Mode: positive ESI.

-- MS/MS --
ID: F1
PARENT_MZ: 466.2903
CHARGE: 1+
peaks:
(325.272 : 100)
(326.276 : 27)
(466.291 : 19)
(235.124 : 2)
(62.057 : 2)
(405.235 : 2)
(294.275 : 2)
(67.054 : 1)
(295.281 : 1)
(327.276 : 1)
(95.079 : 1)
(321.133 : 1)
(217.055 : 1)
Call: Lipid: LPE 17:1 (C22H44NO7P, [M+H]+). Retention 2.2 min.
Peak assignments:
  325.272: C20H37O3+
  466.291: precursor

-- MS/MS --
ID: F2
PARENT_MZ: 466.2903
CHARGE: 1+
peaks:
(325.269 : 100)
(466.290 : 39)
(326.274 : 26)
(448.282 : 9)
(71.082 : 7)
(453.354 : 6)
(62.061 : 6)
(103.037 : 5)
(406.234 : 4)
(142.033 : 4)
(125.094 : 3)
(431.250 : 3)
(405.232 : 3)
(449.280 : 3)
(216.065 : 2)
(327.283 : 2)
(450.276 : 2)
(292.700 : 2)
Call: lysophosphatidylethanolamine; LPE 17:1; C22H44NO7P; [M+H]+. Retention 2.2 min.
Peak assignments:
  62.061: C2H8NO+
  103.037: C4H7O3+
  325.269: C20H37O3+
  406.234: C19H37NO6P+
  448.282: C22H43NO6P+
  466.290: precursor

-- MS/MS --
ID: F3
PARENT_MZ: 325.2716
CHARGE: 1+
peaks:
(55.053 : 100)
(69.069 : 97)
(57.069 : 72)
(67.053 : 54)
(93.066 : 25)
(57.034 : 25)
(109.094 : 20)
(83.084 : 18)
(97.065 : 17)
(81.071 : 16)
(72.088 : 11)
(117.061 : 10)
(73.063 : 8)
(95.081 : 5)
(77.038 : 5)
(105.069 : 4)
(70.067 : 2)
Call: Ion formula C20H37O3+; adduct and structure open. Possibly formed in the source. Confidence 0.99. Retention 2.2 min.
Peak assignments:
  55.053: C4H7+
  57.034: C3H5O+
  57.069: C4H9+
  67.053: C5H7+
  69.069: C5H9+
  77.038: C6H5+
  81.071: C6H9+
  83.084: C6H11+
  97.065: C6H9O+
  105.069: C8H9+

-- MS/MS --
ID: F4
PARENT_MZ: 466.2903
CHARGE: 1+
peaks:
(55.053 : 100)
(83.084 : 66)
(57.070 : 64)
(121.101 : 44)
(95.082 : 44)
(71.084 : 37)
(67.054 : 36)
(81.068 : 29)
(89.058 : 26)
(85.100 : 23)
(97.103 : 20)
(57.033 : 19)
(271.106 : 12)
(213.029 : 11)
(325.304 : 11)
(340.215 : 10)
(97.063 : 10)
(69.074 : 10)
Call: Ion formula C22H45NO7P+; adduct and structure open. Class: Glycerophospholipids. Confidence 0.98. Retention 2.2 min.
Peak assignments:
  55.053: C4H7+
  57.033: C3H5O+
  57.070: C4H9+
  67.054: C5H7+
  81.068: C6H9+
  83.084: C6H11+
  85.100: C6H13+
  89.058: C4H9O2+
  121.101: C9H13+
  213.029: C9H10O4P+

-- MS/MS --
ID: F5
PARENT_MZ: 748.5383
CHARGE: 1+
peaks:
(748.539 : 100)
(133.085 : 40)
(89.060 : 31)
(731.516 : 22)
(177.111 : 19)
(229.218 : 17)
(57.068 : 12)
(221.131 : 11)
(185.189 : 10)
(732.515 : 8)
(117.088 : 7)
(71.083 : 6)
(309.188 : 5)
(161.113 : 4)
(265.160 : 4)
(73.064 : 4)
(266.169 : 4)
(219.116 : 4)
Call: Ion C36H78NO14+, likely [M+NH4]+ of C36H74O14; structure open. Class: Organooxygen compounds. Confidence 0.90. Retention 2.3 min.
Peak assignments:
  57.068: C4H9+
  73.064: C4H9O+
  89.060: C4H9O2+
  133.085: C6H13O3+
  177.111: C8H17O4+
  185.189: C12H25O+
  219.116: C17H15+
  221.131: C17H17+
  265.160: C19H21O+
  309.188: C14H29O7+
  731.516: C36H75O14+
  732.515: C35H74NO14+
  748.539: precursor
Chance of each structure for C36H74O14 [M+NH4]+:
  CCCCCCCCCCOCCOCCOCCOCCOCCOCCOCCOCCOCCOCCOCCOCCOCCO 46%
  something else 54%

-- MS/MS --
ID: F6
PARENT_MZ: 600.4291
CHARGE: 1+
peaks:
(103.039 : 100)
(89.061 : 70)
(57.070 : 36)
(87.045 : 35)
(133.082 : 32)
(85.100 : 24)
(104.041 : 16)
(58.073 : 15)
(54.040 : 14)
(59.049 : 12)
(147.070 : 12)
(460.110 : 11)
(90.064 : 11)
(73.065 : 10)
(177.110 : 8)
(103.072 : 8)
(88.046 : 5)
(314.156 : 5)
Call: Ion C29H62NO11+, likely [M+NH4]+ of C29H58O11; structure open. Confidence 0.95. Retention 2.4 min.
Peak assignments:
  57.070: C4H9+
  59.049: C3H7O+
  73.065: C4H9O+
  85.100: C6H13+
  87.045: C4H7O2+
  89.061: C4H9O2+
  103.039: C4H7O3+
  177.110: C8H17O4+
Chance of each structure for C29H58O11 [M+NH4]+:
  CCCCCCCCCCCOCCOCCOCCOCCOCCOCCOCCOCCOCC(=O)O (in silico) 19%
  something else 81%

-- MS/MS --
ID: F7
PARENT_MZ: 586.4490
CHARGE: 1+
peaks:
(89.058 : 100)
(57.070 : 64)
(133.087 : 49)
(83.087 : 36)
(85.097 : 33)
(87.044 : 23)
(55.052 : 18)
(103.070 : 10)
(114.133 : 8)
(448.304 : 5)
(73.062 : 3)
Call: Ion formula C29H64NO10+; adduct and structure open. Class: Organooxygen compounds. Confidence 1.00. Retention 2.5 min.
Peak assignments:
  57.070: C4H9+
  87.044: C4H7O2+
  89.058: C4H9O2+

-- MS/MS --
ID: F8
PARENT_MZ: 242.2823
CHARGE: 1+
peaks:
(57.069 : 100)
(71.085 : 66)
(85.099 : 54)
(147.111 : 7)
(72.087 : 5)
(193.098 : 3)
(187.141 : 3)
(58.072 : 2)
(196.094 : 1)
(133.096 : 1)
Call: Ion formula C16H36N+; adduct and structure open. Class: Organonitrogen compounds. Confidence 1.00. Retention 2.6 min.
Peak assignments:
  57.069: C4H9+
  71.085: C5H11+
  85.099: C6H13+

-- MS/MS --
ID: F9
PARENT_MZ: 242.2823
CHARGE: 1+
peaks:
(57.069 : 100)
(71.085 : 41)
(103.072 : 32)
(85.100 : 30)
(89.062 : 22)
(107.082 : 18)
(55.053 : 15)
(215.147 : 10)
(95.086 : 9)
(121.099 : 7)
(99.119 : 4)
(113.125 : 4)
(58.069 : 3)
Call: Ion formula C16H36N+; adduct and structure open. Class: Organonitrogen compounds. Confidence 0.92. Retention 2.6 min.
Peak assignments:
  55.053: C4H7+
  57.069: C4H9+
  71.085: C5H11+
  85.100: C6H13+

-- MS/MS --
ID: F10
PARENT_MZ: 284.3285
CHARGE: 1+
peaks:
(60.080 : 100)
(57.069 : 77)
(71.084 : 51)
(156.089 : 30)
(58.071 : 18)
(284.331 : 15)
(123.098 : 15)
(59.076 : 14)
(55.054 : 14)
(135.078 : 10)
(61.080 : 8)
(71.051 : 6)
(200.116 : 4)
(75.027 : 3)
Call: Ion formula C19H42N+; adduct and structure open. Class: Organonitrogen compounds. Confidence 1.00. Retention 2.9 min.
Peak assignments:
  55.054: C4H7+
  57.069: C4H9+
  60.080: C3H10N+
  71.084: C5H11+
  284.331: precursor

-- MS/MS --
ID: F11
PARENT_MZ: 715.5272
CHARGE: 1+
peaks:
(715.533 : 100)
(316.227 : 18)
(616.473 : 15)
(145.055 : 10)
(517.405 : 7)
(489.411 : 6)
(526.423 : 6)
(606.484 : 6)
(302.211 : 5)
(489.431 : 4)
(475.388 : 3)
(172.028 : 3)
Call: Not annotated. Retention 3.2 min.

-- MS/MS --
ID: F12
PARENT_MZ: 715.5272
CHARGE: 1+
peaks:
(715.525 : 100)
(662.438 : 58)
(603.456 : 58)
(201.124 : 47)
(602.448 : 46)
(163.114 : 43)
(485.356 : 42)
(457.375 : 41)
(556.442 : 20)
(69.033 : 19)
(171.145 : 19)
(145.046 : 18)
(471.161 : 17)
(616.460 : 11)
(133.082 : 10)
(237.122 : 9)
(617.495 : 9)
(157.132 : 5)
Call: Unassigned. Retention 3.2 min.

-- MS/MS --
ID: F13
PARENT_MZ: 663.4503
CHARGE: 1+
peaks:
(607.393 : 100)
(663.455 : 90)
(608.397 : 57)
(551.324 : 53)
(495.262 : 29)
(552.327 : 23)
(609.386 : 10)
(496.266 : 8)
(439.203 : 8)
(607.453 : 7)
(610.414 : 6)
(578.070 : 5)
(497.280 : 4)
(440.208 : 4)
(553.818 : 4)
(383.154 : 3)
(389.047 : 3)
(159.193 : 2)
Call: Formula C42H63O4P, ion [M+H]+. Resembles Tris(2,4-di-tert-butylphenyl)phosphate (c1c(C(C)(C)C)ccc(OP(=O)(Oc2ccc(C(C)(C)C)cc2C(C)(C)C)Oc2ccc(C(C)(C)C)cc2C(C)(C)C)c1C(C)(C)C) but not peak for peak; possibly an isomer. Belongs to Organic acids and derivatives > Organic phosphoric acids and derivatives. Retention 3.8 min.
Peak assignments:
  439.203: C26H32O4P+
  551.324: C34H48O4P+
  607.393: C38H56O4P+
  663.455: precursor

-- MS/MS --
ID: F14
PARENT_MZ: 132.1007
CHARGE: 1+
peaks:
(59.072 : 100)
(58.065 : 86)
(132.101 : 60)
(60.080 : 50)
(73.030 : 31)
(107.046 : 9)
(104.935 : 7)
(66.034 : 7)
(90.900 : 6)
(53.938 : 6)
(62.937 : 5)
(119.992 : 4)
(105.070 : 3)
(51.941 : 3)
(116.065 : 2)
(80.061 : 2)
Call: Ion formula C6H14NO2+; adduct and structure open. Class: Organonitrogen compounds. Confidence 1.00. Retention 4.0 min.
Peak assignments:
  58.065: C3H8N+
  60.080: C3H10N+
  66.034: C4H4N+
  73.030: C3H5O2+
  132.101: precursor
Chance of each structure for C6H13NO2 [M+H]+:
  Beta-alanine betaine, C[N+](C)(C)CCC(=O)[O-] 52%
  something else 48%

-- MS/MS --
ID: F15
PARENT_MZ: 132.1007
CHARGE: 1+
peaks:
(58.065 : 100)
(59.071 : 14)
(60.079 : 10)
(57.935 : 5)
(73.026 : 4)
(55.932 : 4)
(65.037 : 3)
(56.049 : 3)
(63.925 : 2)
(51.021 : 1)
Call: Ion formula C6H14NO2+; adduct and structure open. Confidence 1.00. Retention 4.1 min.
Peak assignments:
  58.065: C3H8N+
  60.079: C3H10N+
Chance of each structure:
  (2-hydroxy-3-oxopropyl)-trimethylazanium, C[N+](C)(C)CC(O)C=O as [M]+ 4%
  acetyloxymethyl(trimethyl)azanium, CC(=O)OC[N+](C)(C)C as [M]+ 4%
  Beta-alanine betaine, C[N+](C)(C)CCC(=O)[O-] as [M]+ 4%
  something else 88%

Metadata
Organism: Antarctic bacteria
MS platform: Agilent QTOF
Medium: YEME
Treatment: sodium nitroprusside (SNP)
Title: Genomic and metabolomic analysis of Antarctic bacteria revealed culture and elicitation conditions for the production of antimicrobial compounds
